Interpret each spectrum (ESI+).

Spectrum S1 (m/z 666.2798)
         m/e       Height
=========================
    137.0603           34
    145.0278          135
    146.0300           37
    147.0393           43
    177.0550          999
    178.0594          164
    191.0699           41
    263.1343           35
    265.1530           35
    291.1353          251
Not annotated. RT = 5.4 min

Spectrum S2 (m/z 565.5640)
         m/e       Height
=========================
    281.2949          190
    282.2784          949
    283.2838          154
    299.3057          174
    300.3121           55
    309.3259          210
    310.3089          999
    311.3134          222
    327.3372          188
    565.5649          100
C36H73N2O2+; most likely C36H72N2O2 as [M+H]+. No structure assigned. Likely class: Fatty Acyls. Confidence 0.99. RT = 9.4 min.
Peaks: 281.2949 C18H37N2+; 282.2784 C18H36NO+; 299.3057 C18H39N2O+; 309.3259 C20H41N2+; 310.3089 C20H40NO+; 327.3372 C20H43N2O+; 565.5649 precursor
Structure candidates for C36H72N2O2 [M+H]+, most likely first: N-[2-(hexadecanoylamino)ethyl]octadecanamide, CCCCCCCCCCCCCCCCCC(=O)NCCNC(=O)CCCCCCCCCCCCCCC (0.59); other (0.41)

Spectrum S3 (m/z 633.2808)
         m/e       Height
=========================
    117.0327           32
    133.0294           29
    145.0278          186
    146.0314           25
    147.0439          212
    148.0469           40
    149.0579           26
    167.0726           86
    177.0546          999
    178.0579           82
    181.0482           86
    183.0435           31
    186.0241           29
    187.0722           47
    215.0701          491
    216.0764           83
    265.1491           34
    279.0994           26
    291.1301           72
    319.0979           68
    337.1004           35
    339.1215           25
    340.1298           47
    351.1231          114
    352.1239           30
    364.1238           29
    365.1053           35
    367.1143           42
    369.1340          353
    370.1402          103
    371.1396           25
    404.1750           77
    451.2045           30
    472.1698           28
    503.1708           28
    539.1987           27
Unknown. RT = 5.5 min

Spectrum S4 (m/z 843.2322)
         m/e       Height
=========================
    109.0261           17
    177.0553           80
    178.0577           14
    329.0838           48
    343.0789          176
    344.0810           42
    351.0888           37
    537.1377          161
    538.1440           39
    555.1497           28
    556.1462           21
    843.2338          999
[M+Na]+ of C38H44O20: Smiglaside C (Not validated), COc1cc(C=CC(=O)OCC2OC(CO)(OC3OC(COC(C)=O)C(OC(C)=O)C(O)C3OC(C)=O)C(OC(=O)C=Cc3ccc(O)c(OC)c3)C2O)ccc1O, or an isomer much like it. Likely class: Carboxylic acids and derivatives. Confidence 0.94. RT = 5.1 min.
Peaks: 109.0261 C4H6NaO2+; 329.0838 C12H18NaO9+; 343.0789 C16H16NaO7+; 351.0888 C11H20NaO11+; 843.2338 precursor
Structure candidates for C38H44O20 [M+Na]+, most likely first: Smiglaside C (Not validated), COc1cc(C=CC(=O)OCC2OC(CO)(OC3OC(COC(C)=O)C(OC(C)=O)C(O)C3OC(C)=O)C(OC(=O)C=Cc3ccc(O)c(OC)c3)C2O)ccc1O (0.42); COc1cc(C=CC(=O)OCC2OC(COC(C)=O)(OC3OC(COC(C)=O)C(O)C(O)C3OC(C)=O)C(OC(=O)C=Cc3ccc(O)c(OC)c3)C2O)ccc1O (0.04); other (0.54)

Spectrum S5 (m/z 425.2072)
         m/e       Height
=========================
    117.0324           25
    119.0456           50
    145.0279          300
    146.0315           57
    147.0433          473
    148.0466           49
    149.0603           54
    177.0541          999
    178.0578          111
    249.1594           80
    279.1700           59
C24H29N2O5+; most likely C24H28N2O5 as [M+H]+. No structure assigned. Likely class: Cinnamic acids and derivatives. Confidence 0.97. RT = 4.7 min.
Peaks: 119.0456 C3H7N2O3+; 145.0279 C9H5O2+; 147.0433 C9H7O2+; 149.0603 C9H9O2+; 249.1594 C14H21N2O2+; 279.1700 C15H23N2O3+
Structure candidates for C24H28N2O5 [M+H]+, most likely first: COc1cc(C=CC(=O)NCCCCCNC(=O)C=Cc2ccc(O)cc2)ccc1O (in silico) (0.22); other (0.78)

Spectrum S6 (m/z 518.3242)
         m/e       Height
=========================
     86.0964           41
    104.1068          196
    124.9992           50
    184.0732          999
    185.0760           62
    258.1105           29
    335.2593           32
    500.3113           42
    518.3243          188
lysophosphatidylcholine; LPC 18:3; C26H48NO7P; [M+H]+. RT = 6.5 min.
Peaks: 86.0964 C5H12N+; 104.1068 C5H14NO+; 124.9992 C2H6O4P+; 184.0732 C5H15NO4P+; 500.3113 C26H47NO6P+ loss of H2O; 518.3243 precursor

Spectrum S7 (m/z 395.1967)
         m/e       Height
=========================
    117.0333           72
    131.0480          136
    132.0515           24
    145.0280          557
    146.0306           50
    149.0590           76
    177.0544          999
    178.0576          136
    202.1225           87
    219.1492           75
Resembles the [M+H]+ spectrum of Diferuloyl putrescine (COc1cc(C=CC(=O)NCCCCNC(=O)C=Cc2ccc(O)c(OC)c2)ccc1O, m/z 441.2020); the precursor differs by -CH2O2. Ion C23H27N2O4+, neutral C23H26N2O4. The scaffold is a hypothesis. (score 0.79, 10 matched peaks). RT = 5.1 min.
Peaks: 117.0333 C8H5O+; 131.0480 C9H7O+; 145.0280 C9H5O2+; 149.0590 C9H9O2+; 202.1225 C13H16NO+; 219.1492 C13H19N2O+

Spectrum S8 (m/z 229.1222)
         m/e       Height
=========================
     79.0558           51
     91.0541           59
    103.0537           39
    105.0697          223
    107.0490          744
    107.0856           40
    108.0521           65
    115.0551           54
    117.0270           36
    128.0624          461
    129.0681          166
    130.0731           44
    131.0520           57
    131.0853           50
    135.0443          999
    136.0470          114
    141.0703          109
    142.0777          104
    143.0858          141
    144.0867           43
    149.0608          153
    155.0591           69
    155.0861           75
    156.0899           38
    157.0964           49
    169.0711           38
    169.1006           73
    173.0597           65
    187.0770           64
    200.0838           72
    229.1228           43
Ion formula C15H17O2+; adduct and structure open. Confidence 0.99. RT = 5.4 min.
Peaks: 91.0541 C7H7+; 105.0697 C8H9+; 107.0490 C7H7O+; 128.0624 C10H8+•; 131.0853 C10H11+ loss of C5H6O2; 135.0443 C8H7O2+ loss of C7H10; 141.0703 C11H9+ loss of C4H8O2; 142.0777 C11H10+•; 143.0858 C11H11+ loss of C4H6O2; 155.0861 C12H11+ loss of C3H6O2; 169.1006 C13H13+ loss of C2H4O2; 173.0597 C11H9O2+ loss of C4H8; 229.1228 precursor

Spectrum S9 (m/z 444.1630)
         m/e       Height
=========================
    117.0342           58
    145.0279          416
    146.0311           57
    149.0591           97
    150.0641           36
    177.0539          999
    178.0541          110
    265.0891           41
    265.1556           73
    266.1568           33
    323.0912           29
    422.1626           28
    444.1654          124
Ion formula C23H26NO8+; adduct and structure open. Likely class: Cinnamic acids and derivatives. Confidence 0.91. RT = 4.9 min.
Peaks: 117.0342 C8H5O+; 145.0279 C9H5O2+; 149.0591 C9H9O2+; 444.1654 precursor

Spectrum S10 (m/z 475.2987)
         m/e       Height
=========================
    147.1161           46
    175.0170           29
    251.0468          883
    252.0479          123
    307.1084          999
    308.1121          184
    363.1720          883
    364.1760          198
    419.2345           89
C28H44O4P+; most likely C28H43O4P as [M+H]+. No structure assigned. Likely class: Organic phosphoric acids and derivatives. Confidence 0.90. RT = 8.2 min.
Peaks: 147.1161 C11H15+; 251.0468 C12H12O4P+; 307.1084 C16H20O4P+; 363.1720 C20H28O4P+; 419.2345 C24H36O4P+ loss of C4H8
Structure candidates for C28H43O4P [M+H]+, most likely first: bis(2,4-ditert-butylphenyl) hydrogen phosphate, CC(C)(C)c1ccc(OP(=O)(O)Oc2ccc(C(C)(C)C)cc2C(C)(C)C)c(C(C)(C)C)c1 (0.30); bis(2,6-ditert-butylphenyl) hydrogen phosphate, CC(C)(C)c1cccc(C(C)(C)C)c1OP(=O)(O)Oc1c(C(C)(C)C)cccc1C(C)(C)C (0.07); CC(C)(C)CC(C)(C)c1ccc(OP(=O)(O)Oc2ccc(C(C)(C)CC(C)(C)C)cc2)cc1 (0.04); bis(3,5-ditert-butylphenyl) hydrogen phosphate, CC(C)(C)c1cc(OP(=O)(O)Oc2cc(C(C)(C)C)cc(C(C)(C)C)c2)cc(C(C)(C)C)c1 (0.03); other (0.56)

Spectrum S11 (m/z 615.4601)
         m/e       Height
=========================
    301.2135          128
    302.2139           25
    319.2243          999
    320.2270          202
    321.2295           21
Ion formula C36H64NaO6+; adduct and structure open. Likely class: Fatty Acyls. Confidence 0.96. RT = 7.1 min.
Peaks: 301.2135 C18H30NaO2+; 319.2243 C18H32NaO3+

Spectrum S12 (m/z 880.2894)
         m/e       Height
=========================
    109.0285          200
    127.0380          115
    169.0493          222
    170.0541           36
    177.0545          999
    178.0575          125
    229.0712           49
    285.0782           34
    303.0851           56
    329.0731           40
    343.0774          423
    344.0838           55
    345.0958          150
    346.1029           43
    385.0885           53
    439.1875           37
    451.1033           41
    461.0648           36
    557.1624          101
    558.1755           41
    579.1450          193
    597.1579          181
[M+NH4]+ of C40H46O21: COc1cc(C=CC(=O)OCC2OC(COC(C)=O)(OC3OC(COC(C)=O)C(OC(C)=O)C(O)C3OC(C)=O)C(OC(=O)C=Cc3ccc(O)c(OC)c3)C2O)ccc1O, or an isomer much like it. Likely class: Carboxylic acids and derivatives. Confidence 0.93. RT = 5.6 min.
Peaks: 109.0285 C6H5O2+; 127.0380 C6H7O3+; 169.0493 C8H9O4+; 229.0712 C10H13O6+; 303.0851 C16H15O6+; 345.0958 C18H17O7+; 557.1624 C28H29O12+; 597.1579 C30H29O13+
Structure candidates for C40H46O21 [M+NH4]+, most likely first: COc1cc(C=CC(=O)OCC2OC(COC(C)=O)(OC3OC(COC(C)=O)C(OC(C)=O)C(O)C3OC(C)=O)C(OC(=O)C=Cc3ccc(O)c(OC)c3)C2O)ccc1O (0.40); COc1cc(C=CC(=O)OCC2OC(COC(C)=O)(OC3OC(COC(C)=O)C(O)C(OC(C)=O)C3OC(C)=O)C(OC(=O)C=Cc3ccc(O)c(OC)c3)C2O)ccc1O (0.23); COc1cc(C=CC(=O)OCC2OC(COC(C)=O)(OC3OC(COC(C)=O)C(OC(C)=O)C(OC(C)=O)C3O)C(OC(=O)C=Cc3ccc(O)c(OC)c3)C2O)ccc1O (0.17); other (0.20)

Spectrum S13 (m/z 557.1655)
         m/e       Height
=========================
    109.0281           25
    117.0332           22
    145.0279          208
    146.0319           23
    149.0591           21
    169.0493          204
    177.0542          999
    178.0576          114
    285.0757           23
Ion formula C28H29O12+; adduct and structure open. Likely class: Cinnamic acids and derivatives. Confidence 0.91. RT = 5.5 min.
Peaks: 145.0279 C9H5O2+; 169.0493 C8H9O4+

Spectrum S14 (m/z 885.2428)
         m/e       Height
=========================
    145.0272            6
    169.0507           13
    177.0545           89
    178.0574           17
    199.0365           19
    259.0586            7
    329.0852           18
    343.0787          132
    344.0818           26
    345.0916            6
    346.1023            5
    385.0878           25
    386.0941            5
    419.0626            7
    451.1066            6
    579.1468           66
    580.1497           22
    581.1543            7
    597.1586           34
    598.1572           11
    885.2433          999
[M+Na]+ of C40H46O21: COc1cc(C=CC(=O)OCC2OC(COC(C)=O)(OC3OC(COC(C)=O)C(OC(C)=O)C(O)C3OC(C)=O)C(OC(=O)C=Cc3ccc(O)c(OC)c3)C2O)ccc1O, or an isomer much like it. Likely class: Carboxylic acids and derivatives. Confidence 0.97. RT = 5.5 min.
Peaks: 145.0272 C9H5O2+; 199.0365 C10H8NaO3+; 259.0586 C14H11O5+; 329.0852 C14H17O9+; 343.0787 C16H16NaO7+; 345.0916 C25H13O2+; 385.0878 C18H18NaO8+; 419.0626 C10H20NaO16+; 885.2433 precursor
Structure candidates for C40H46O21 [M+Na]+, most likely first: COc1cc(C=CC(=O)OCC2OC(COC(C)=O)(OC3OC(COC(C)=O)C(OC(C)=O)C(O)C3OC(C)=O)C(OC(=O)C=Cc3ccc(O)c(OC)c3)C2O)ccc1O (0.18); COc1cc(C=CC(=O)OCC2OC(COC(C)=O)(OC3OC(COC(C)=O)C(O)C(OC(C)=O)C3OC(C)=O)C(OC(=O)C=Cc3ccc(O)c(OC)c3)C2O)ccc1O (0.10); COc1cc(C=CC(=O)OCC2OC(COC(C)=O)(OC3OC(COC(C)=O)C(OC(C)=O)C(OC(C)=O)C3O)C(OC(=O)C=Cc3ccc(O)c(OC)c3)C2O)ccc1O (0.06); COc1cc(C=CC(=O)OCC2OC(CO)(OC3OC(COC(C)=O)C(OC(C)=O)C(O)C3OC(C)=O)C(OC(=O)C=Cc3ccc(OC(C)=O)c(OC)c3)C2O)ccc1O (in silico) (0.04); other (0.62)

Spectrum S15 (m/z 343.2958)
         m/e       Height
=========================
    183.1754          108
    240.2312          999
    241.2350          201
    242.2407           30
Ion formula C19H39N2O3+; adduct and structure open. Likely class: Carboxylic acids and derivatives. Confidence 1.00. RT = 5.7 min.
Peaks: 240.2312 C15H30NO+

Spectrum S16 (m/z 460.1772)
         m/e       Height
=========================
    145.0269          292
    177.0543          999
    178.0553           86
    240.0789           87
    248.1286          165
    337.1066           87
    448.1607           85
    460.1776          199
No confident match or formula. RT = 4.6 min

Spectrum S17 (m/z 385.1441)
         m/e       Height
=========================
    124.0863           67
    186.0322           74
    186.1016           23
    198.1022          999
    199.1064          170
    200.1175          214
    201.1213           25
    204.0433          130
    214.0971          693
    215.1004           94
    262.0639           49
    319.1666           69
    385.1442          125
C18H21N6O2S+; most likely C18H20N6O2S as [M+H]+. No structure assigned. Likely class: Benzene and substituted derivatives. Confidence 0.97. RT = 4.9 min.
Peaks: 124.0863 C6H10N3+; 186.0322 C6H8N3O2S+; 200.1175 C12H14N3+; 214.0971 C12H12N3O+; 262.0639 C12H12N3O2S+; 319.1666 C18H19N6+ loss of H2O2S; 385.1442 precursor
Structure candidates for C18H20N6O2S [M+H]+, most likely first: Cc1cc(C)nc(Nc2ccc(S(=O)(=O)Nc3nc(C)cc(C)n3)cc2)n1 (in silico) (0.23); other (0.77)

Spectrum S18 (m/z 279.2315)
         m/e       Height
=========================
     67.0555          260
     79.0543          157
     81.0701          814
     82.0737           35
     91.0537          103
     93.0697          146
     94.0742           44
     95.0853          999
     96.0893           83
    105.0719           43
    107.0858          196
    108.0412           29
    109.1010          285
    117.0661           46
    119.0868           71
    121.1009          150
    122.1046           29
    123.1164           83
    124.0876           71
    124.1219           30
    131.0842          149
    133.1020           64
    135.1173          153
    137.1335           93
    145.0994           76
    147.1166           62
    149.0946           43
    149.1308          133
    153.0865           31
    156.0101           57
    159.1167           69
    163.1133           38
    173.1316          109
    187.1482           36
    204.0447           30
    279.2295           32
Ion formula C18H31O2+; adduct and structure open. Likely class: Fatty Acyls. Confidence 1.00. RT = 7.1 min.
Peaks: 79.0543 C6H7+; 81.0701 C6H9+; 91.0537 C7H7+; 93.0697 C7H9+; 95.0853 C7H11+; 107.0858 C8H11+; 109.1010 C8H13+; 121.1009 C9H13+; 123.1164 C9H15+; 135.1173 C10H15+; 147.1166 C11H15+; 279.2295 precursor

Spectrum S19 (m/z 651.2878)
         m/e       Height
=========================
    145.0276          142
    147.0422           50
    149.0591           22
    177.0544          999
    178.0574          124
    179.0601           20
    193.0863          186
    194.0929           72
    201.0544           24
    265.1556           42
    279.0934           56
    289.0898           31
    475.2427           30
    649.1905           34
No annotation. RT = 5.0 min

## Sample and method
Source given for the study: food metagenome
MS platform: maXis
Food source: plant
Method: C18 reverse phase UHPLC, maXis Impact HD, ESI positive, LC-MS/MS
Extract: ethanol-water (19:1)
Material: corn
Dataset: GFOP - Food - Italy - Italy plate1
Keywords: food, Italy
MassIVE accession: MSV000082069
